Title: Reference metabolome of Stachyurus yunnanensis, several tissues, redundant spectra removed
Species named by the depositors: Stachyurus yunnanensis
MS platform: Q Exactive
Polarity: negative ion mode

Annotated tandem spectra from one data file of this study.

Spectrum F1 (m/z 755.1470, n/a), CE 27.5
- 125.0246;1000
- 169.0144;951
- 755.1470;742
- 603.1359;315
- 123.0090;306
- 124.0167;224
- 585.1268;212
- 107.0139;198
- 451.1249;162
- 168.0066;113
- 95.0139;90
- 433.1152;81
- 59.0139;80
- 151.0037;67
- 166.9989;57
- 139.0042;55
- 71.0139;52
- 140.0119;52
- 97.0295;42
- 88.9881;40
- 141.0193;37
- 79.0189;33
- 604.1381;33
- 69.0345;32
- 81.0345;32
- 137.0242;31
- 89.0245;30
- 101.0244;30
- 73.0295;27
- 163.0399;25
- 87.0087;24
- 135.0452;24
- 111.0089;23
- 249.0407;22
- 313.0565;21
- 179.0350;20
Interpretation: The ion is C35H31O19-. Class: Tannins. (p = 1.00).
Assigned peaks: 755.1470: precursor | 603.1359: C28H27O15- | 585.1268: C28H25O14- | 451.1249: C21H23O11- | 433.1152: C21H21O10- | 169.0144: C7H5O5- | 168.0066: C7H4O5-• | 125.0246: C6H5O3- | 124.0167: C6H4O3-• | 97.0295: C5H5O2- | 95.0139: C5H3O2- | 88.9881: C2HO4- | 71.0139: C3H3O2- | 59.0139: C2H3O2-

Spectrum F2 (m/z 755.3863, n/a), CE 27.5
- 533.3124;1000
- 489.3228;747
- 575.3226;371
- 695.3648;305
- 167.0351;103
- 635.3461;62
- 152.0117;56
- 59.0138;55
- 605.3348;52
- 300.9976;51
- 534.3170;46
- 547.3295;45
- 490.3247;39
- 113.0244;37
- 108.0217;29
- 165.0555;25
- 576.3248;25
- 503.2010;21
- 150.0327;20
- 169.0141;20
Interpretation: Ion C38H59O15-, likely [M+CH3COO]- of C36H56O13; structure open. (p = 0.92).
Assigned peaks: 695.3648: C36H55O13- | 635.3461: C34H51O11- | 605.3348: C33H49O10- | 575.3226: C32H47O9- | 547.3295: C31H47O8- | 533.3124: C30H45O8- | 489.3228: C29H45O6- | 167.0351: C8H7O4- | 59.0138: C2H3O2-

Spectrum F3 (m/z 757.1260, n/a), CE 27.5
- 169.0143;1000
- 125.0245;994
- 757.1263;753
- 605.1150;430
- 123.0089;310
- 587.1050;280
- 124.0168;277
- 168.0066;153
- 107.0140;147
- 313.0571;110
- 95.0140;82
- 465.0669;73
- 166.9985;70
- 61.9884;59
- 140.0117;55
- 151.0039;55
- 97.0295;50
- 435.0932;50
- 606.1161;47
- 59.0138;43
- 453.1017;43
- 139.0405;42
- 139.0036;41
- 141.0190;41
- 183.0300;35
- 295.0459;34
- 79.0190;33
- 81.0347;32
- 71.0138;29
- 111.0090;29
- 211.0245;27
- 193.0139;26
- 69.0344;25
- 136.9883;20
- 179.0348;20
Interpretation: The ion is C34H29O20-. (p = 1.00).
Assigned peaks: 757.1263: precursor | 605.1150: C27H25O16- | 587.1050: C27H23O15- | 465.0669: C20H17O13- | 435.0932: C20H19O11- | 313.0571: C13H13O9- | 169.0143: C7H5O5- | 168.0066: C7H4O5-• | 141.0190: C6H5O4- | 139.0405: C7H7O3- | 125.0245: C6H5O3- | 124.0168: C6H4O3-• | 97.0295: C5H5O2- | 95.0140: C5H3O2- | 59.0138: C2H3O2-

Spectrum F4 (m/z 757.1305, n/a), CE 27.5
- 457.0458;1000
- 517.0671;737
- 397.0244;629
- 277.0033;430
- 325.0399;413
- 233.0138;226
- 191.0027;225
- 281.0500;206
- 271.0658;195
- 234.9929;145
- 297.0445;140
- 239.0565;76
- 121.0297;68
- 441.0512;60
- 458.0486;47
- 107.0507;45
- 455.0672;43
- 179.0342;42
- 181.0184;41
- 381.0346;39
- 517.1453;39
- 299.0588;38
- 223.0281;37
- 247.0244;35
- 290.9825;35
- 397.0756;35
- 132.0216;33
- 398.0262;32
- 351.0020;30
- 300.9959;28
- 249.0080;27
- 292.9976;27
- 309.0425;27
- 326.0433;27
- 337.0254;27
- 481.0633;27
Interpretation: Unknown.

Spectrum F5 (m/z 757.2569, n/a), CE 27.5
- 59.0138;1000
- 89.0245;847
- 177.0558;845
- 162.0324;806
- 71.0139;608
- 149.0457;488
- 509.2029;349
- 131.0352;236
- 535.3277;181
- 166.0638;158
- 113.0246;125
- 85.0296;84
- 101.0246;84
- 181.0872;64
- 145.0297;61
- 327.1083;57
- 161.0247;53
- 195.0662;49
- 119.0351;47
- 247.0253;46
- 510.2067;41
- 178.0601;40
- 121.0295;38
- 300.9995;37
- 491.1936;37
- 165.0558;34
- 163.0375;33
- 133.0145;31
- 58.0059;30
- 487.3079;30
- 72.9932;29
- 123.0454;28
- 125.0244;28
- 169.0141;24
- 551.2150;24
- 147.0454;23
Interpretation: Ion C34H45O19-, likely [M-H]- of C34H46O19; structure open. (p = 0.73).
Assigned peaks: 509.2029: C25H33O11- | 327.1083: C15H19O8- | 247.0253: C12H7O6- | 195.0662: C10H11O4- | 181.0872: C10H13O3- | 177.0558: C10H9O3- | 166.0638: C9H10O3-• | 162.0324: C9H6O3-• | 161.0247: C9H5O3- | 149.0457: C5H9O5- | 145.0297: C9H5O2- | 131.0352: C5H7O4- | 119.0351: C4H7O4- | 113.0246: C5H5O3- | 101.0246: C4H5O3- | 89.0245: C3H5O3- | 85.0296: C4H5O2- | 71.0139: C3H3O2- | 59.0138: C2H3O2-

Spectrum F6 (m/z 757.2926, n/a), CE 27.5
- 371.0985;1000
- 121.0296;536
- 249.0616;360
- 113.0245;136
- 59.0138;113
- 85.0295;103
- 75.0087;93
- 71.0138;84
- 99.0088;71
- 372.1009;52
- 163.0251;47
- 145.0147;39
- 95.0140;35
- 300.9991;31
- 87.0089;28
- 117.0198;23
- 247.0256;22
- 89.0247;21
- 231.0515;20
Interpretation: Ion formula probably C35H49O18-. (p = 0.64).
Assigned peaks: 371.0985: C16H19O10- | 249.0616: C9H13O8- | 163.0251: C5H7O6- | 121.0296: C7H5O2- | 113.0245: C5H5O3- | 99.0088: C4H3O3- | 85.0295: C4H5O2- | 75.0087: C2H3O3- | 71.0138: C3H3O2- | 59.0138: C2H3O2-

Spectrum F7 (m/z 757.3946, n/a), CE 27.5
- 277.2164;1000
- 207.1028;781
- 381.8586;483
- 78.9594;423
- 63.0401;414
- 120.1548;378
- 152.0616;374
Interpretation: Unknown.

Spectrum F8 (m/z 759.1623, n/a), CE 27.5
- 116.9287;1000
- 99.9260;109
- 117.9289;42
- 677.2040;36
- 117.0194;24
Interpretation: Unknown.
